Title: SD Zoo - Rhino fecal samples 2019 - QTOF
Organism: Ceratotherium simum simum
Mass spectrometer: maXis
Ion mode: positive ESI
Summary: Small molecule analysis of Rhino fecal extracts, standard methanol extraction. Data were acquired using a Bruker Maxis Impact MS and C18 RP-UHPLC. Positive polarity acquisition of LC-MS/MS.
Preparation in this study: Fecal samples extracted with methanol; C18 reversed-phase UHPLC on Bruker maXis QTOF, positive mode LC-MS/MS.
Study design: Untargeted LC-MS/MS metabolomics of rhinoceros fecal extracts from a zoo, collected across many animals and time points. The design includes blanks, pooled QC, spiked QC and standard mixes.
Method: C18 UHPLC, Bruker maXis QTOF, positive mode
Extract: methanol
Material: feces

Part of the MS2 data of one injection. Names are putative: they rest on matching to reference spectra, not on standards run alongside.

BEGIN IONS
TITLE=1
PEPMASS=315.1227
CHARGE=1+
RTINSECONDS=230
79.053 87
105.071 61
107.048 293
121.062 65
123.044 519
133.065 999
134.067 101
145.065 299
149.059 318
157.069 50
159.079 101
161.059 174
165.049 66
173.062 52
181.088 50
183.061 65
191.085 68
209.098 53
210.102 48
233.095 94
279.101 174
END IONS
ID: Fragment formulas: 279.101 C18H15O3+, 161.059 C10H9O2+, 149.059 C9H9O2+, 145.065 C10H9O+, 133.065 C9H9O+, 107.048 C7H7O+. C18H19O5+; most likely C18H18O5 as [M+H]+. No structure assigned. (p = 0.91).
Possible structures for C18H18O5 [M+H]+ (probability): 5-Hydroxyenterolactone, O=C1OCC(Cc2cccc(O)c2)C1Cc1cc(O)cc(O)c1: 0.21 | 4'-Hydroxyenterolactone, O=C1OCC(Cc2ccc(O)c(O)c2)C1Cc1cccc(O)c1: 0.10 | 4-Hydroxyenterolactone, O=C1OCC(Cc2cccc(O)c2)C1Cc1ccc(O)c(O)c1: 0.08 | 2-Hydroxyenterolactone, O=C1OCC(Cc2cccc(O)c2)C1Cc1cccc(O)c1O: 0.04 | 6-Hydroxyenterolactone, O=C1OCC(Cc2cccc(O)c2)C1Cc1cc(O)ccc1O: 0.04 | other: 0.53

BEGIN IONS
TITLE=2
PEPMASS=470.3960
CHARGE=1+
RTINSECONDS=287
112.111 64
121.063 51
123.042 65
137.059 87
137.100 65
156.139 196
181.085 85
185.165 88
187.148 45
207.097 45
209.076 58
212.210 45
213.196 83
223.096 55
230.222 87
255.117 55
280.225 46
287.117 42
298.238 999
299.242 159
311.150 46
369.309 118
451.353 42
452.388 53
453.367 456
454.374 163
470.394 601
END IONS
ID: Tentative composition C26H52N3O4+. (p = 0.60)

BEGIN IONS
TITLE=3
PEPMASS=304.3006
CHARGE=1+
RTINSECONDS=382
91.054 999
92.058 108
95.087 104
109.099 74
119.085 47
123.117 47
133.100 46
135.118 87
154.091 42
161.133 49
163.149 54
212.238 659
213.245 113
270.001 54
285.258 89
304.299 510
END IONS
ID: Assigned ions: 212.238 C14H30N+, 135.118 C10H15+, 119.085 C9H11+, 91.054 C7H7+. Benzododecinium, CCCCCCCCCCCC[N+](C)(C)Cc1ccccc1 or a close isomer (C21H38N, [M]+). (p = 0.93).
Possible structures for C21H38N [M]+ (probability): Benzododecinium, CCCCCCCCCCCC[N+](C)(C)Cc1ccccc1: 0.93 | other: 0.07

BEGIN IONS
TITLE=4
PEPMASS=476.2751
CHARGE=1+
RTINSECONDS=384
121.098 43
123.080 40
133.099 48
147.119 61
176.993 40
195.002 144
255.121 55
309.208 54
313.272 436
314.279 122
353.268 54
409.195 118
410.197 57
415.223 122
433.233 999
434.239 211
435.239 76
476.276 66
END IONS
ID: Level 3: C21H44NO7P | [M+Na]+ | LPE 16:0 or isomer.

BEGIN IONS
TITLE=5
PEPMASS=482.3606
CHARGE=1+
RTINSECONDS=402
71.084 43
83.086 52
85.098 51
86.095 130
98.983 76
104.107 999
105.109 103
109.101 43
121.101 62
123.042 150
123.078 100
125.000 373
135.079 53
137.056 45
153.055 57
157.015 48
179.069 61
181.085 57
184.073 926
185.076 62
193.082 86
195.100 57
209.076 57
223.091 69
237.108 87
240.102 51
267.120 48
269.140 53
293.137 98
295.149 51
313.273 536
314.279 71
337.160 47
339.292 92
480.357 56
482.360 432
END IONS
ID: C24H53NO6P+; most likely C24H52NO6P as [M+H]+. No structure assigned. Likely class: Glycerophospholipids. (p = 0.94)

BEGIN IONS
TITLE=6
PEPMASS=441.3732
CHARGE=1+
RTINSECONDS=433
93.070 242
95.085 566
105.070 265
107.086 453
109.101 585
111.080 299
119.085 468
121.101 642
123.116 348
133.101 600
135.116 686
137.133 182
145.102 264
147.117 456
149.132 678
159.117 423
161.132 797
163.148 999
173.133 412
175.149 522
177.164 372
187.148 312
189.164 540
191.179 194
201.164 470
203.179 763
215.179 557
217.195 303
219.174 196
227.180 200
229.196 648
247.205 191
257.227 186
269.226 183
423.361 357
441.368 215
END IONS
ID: Peaks explained: 203.179 C15H23+, 163.148 C12H19+, 161.132 C12H17+. C30H48O2, seen as [M+H]+. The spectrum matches Soyaspongenol C, CC1(C)C=CC2(C)CCC3(C)C(=CCC4C5(C)CCC(O)C(C)(CO)C5CCC43C)C2C1 (MSI level 2).

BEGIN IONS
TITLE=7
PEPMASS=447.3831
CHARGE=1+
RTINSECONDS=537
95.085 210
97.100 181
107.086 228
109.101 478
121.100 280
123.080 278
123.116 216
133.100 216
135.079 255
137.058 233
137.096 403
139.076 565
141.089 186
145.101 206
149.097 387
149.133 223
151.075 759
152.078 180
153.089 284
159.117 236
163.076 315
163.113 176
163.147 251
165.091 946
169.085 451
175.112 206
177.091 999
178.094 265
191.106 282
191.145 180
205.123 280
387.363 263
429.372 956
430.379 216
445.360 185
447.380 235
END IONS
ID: Composition C29H51O3+; not identified further. Likely class: Prenol lipids. (p = 1.00)

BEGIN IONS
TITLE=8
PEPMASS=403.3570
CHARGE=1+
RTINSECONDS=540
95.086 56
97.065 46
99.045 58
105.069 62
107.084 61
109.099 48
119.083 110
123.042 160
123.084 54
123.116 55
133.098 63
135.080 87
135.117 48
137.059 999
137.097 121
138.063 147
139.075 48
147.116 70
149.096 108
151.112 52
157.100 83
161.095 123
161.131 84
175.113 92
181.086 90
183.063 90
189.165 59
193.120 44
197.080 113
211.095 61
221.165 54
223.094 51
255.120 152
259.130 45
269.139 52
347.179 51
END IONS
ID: Peaks explained: 161.095 C11H13O+, 149.096 C10H13O+, 135.080 C9H11O+. Composition C27H47O2+; not identified further. (p = 0.95).
Possible structures for C27H46O2 [M+H]+ (probability): cholest-5-ene-3beta,24-diol, CC(C)C(O)CCC(C)C1CCC2C3CC=C4CC(O)CCC4(C)C3CCC12C: 0.07 | 25-Hydroxycholesterol, CC(CCCC(C)(C)O)C1CCC2C3CC=C4CC(O)CCC4(C)C3CCC12C: 0.07 | delta-Tocopherol, Cc1cc(O)cc2c1OC(C)(CCCC(C)CCCC(C)CCCC(C)C)CC2: 0.06 | other: 0.80
